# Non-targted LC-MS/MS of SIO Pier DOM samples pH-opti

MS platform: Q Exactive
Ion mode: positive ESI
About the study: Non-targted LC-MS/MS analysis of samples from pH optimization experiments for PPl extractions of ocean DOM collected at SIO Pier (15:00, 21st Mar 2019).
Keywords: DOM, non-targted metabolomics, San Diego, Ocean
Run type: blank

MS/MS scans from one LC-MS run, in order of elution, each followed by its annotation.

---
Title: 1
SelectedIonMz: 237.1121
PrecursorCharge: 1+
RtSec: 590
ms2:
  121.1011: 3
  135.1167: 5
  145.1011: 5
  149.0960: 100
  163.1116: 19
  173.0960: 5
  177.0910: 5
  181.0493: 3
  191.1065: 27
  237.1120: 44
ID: Level 3: related to the [M+H]+ ion of 3-hydroxy-3,5a,9-trimethyl-3a,4,5,9b-tetrahydrobenzo[g][1]benzofuran-2,8-dione, CC1=C2C3OC(=O)C(C)(O)C3CCC2(C)C=CC1=O, with -C2H2 (-26.0157 Da). That gives C13H16O4 ([M+H]+). The formula is firmer than the structure.

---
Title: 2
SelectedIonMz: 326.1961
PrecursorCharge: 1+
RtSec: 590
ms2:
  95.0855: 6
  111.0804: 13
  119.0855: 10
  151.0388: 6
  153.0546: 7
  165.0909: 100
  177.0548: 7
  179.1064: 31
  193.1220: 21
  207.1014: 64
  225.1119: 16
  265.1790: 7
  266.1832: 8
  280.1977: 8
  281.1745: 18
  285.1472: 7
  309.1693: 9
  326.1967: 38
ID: Ion formula C17H28NO5+; adduct and structure open.

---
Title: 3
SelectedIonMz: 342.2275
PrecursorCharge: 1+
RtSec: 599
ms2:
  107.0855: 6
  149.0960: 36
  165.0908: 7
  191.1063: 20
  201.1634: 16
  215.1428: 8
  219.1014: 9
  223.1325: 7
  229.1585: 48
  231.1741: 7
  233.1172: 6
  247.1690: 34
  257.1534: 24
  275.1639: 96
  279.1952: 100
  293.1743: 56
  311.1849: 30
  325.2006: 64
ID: Ion C18H32NO5+, likely [M+NH4]+ of C18H28O5; structure open.

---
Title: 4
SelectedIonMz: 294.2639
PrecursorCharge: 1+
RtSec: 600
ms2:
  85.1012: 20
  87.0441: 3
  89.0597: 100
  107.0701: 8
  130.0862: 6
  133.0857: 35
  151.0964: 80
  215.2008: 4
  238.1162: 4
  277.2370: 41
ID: Ion C15H36NO4+, likely [M+NH4]+ of C15H32O4; structure open.
Structure candidates for C15H32O4 [M+NH4]+, most likely first: 2-[2-(2-nonoxyethoxy)ethoxy]ethanol, CCCCCCCCCOCCOCCOCCO 0.45; 2-[2-[2-(7-methyloctoxy)ethoxy]ethoxy]ethanol, CC(C)CCCCCCOCCOCCOCCO 0.04; other 0.51

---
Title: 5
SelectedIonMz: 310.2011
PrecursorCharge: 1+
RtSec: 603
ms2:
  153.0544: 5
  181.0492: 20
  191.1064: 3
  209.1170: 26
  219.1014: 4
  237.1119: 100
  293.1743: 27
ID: Ion formula C17H28NO4+; adduct and structure open.

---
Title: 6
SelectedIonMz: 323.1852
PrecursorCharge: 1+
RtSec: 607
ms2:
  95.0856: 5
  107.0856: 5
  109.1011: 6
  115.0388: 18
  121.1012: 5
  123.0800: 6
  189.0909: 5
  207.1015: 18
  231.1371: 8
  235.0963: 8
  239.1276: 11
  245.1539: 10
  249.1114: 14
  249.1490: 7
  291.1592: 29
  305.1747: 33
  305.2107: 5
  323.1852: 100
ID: Ion C18H27O5+, likely [M+H]+ of C18H26O5; structure open.

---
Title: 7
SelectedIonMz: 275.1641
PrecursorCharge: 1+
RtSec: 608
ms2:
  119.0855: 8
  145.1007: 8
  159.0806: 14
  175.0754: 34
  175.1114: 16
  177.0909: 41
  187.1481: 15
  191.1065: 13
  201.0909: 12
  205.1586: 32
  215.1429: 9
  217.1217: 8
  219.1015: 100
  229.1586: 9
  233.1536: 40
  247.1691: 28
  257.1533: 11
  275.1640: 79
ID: Ion formula C17H23O3+; adduct and structure open.

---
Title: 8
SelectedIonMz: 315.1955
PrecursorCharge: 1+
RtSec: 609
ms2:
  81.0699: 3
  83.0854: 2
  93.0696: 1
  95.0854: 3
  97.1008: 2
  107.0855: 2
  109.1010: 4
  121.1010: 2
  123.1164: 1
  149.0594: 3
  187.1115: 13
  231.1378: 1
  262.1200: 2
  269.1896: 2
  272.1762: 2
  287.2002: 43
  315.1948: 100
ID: Ion formula C20H27O3+; adduct and structure open.

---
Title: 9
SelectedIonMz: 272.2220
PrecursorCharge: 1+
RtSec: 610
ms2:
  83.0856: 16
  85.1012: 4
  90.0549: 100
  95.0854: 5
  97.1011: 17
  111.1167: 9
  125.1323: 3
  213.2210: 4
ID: C15H29NO3, [M+H]+: CCCCCCCCCCCC(=O)NC(C)C(=O)O or an isomer (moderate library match). Ambiguous: N-Dodecanoyl-N-methylglycine fits too.

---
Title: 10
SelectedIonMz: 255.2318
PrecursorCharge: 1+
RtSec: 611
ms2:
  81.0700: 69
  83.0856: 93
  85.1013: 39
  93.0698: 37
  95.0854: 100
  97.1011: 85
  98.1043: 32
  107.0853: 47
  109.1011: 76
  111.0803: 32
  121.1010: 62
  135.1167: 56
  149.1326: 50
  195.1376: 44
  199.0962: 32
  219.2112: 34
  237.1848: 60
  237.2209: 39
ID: Ion formula C16H31O2+; adduct and structure open.

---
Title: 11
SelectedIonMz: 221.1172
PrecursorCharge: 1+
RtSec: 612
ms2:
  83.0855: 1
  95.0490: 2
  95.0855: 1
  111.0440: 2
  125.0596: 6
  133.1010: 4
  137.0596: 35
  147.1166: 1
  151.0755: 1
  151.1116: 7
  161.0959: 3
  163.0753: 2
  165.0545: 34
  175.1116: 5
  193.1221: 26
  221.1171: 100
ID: Ion formula C13H17O3+; adduct and structure open.

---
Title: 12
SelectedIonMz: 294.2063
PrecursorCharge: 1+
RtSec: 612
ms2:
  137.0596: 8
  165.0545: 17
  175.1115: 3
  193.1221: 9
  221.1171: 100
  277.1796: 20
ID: Ion formula C17H28NO3+; adduct and structure open.

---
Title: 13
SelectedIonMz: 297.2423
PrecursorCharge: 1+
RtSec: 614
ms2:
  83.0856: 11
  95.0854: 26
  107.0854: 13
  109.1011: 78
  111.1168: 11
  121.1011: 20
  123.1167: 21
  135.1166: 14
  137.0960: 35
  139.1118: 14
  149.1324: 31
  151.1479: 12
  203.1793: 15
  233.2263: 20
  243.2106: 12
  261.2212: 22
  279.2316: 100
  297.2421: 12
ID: Ion C18H33O3+, likely [M+H]+ of C18H32O3; structure open.

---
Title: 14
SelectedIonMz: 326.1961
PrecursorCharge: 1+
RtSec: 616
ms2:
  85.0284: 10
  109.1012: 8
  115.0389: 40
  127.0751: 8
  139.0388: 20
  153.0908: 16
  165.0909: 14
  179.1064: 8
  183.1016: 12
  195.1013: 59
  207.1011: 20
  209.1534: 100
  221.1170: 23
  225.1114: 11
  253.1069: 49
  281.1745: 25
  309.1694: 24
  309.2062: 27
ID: Ion C17H28NO5+, likely [M+NH4]+ of C17H24O5; structure open.

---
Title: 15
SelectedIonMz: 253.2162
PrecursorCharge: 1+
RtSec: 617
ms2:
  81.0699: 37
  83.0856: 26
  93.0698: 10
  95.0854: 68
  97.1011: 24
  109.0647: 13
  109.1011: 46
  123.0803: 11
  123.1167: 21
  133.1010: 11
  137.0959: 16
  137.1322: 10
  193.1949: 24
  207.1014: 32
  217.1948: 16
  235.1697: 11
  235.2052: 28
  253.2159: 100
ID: Ion formula C16H29O2+; adduct and structure open. Class: Fatty Acyls.

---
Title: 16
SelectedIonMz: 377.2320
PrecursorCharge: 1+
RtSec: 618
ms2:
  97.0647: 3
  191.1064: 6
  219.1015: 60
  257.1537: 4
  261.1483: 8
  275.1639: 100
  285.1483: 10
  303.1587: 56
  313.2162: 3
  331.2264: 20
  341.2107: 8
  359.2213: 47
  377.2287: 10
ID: Ion formula C22H33O5+; adduct and structure open.

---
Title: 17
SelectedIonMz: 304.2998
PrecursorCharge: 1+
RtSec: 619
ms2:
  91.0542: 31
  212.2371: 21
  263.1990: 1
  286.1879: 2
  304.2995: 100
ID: Ion formula C21H38N+; adduct and structure open.

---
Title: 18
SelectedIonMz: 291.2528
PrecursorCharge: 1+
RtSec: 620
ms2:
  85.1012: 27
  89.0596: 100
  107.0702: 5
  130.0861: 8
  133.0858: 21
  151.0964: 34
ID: Ion formula C16H35O4+; adduct and structure open.

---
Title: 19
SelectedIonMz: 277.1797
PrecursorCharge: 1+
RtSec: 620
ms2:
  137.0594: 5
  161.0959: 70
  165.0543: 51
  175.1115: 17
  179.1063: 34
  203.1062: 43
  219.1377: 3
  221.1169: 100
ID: Ion formula C17H25O3+; adduct and structure open.

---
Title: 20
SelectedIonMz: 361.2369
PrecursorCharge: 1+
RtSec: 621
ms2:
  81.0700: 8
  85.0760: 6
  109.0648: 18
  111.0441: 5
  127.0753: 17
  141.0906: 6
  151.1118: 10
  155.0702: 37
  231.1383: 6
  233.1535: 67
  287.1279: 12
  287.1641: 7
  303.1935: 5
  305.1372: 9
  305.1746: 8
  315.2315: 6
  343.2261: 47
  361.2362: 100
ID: Ion formula C22H33O4+; adduct and structure open.

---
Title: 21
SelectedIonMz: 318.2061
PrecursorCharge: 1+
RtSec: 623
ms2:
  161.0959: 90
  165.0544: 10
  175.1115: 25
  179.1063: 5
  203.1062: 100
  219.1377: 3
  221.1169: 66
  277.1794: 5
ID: Ion formula C19H28NO3+; adduct and structure open.

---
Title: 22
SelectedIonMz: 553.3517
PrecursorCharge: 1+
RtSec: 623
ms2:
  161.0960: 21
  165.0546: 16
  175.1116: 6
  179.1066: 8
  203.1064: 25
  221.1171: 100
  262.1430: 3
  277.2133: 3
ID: No annotation.

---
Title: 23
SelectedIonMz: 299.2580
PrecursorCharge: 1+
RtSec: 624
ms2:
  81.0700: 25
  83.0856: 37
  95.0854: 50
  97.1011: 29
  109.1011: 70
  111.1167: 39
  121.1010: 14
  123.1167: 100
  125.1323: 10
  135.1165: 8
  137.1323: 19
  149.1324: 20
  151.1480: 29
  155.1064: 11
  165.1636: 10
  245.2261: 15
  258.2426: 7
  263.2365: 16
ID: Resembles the [M+H]+ spectrum of FA 18:2 (m/z 281.2475); the precursor differs by +H2O. That gives C18H35O3+. The link is tentative.

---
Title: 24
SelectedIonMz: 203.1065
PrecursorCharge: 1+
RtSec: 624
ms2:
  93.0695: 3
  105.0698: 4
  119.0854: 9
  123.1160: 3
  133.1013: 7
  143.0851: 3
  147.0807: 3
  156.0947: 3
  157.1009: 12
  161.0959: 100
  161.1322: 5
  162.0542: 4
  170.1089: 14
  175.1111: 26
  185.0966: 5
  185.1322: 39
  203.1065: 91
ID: Ion formula C13H15O2+; adduct and structure open. Possibly an in-source product of 19.

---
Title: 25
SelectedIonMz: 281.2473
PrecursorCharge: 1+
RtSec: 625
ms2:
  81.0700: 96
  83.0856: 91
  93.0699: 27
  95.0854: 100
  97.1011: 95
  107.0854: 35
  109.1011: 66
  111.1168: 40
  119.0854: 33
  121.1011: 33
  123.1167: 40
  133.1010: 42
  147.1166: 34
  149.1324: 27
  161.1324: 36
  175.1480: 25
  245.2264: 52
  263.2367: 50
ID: Ion formula C18H33O2+; adduct and structure open.

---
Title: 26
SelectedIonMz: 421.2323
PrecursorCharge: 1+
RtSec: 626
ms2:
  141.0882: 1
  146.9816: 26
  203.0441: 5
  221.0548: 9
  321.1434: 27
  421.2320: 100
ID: Ion C18H39NaO7P+, likely [M+Na]+ of C18H39O7P; structure open.
Structure candidates for C18H39O7P [M+Na]+, most likely first: Tri(butoxyethyl)phosphate, CCCCOCCOP(=O)(OCCOCCCC)OCCOCCCC 0.17; other 0.83

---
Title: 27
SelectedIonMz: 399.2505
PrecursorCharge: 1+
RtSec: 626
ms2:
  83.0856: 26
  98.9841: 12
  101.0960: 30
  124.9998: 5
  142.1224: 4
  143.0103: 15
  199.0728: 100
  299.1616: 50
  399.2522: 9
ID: [M+H]+, C18H39O7P, CCCCOCCOP(=O)(OCCOCCCC)OCCOCCCC, Tri(butoxyethyl)phosphate [level 2] A positional isomer or stereoisomer could give the same spectrum.

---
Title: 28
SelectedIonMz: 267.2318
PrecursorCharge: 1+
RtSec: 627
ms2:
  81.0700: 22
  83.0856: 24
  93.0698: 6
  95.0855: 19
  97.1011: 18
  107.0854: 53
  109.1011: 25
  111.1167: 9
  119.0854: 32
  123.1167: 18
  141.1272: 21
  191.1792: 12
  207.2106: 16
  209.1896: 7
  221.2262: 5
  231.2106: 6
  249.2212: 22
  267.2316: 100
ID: Ion formula C17H31O2+; adduct and structure open.

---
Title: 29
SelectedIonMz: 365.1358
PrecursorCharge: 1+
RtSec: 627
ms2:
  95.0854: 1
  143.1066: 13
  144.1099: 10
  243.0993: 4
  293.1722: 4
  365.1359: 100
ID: No annotation.
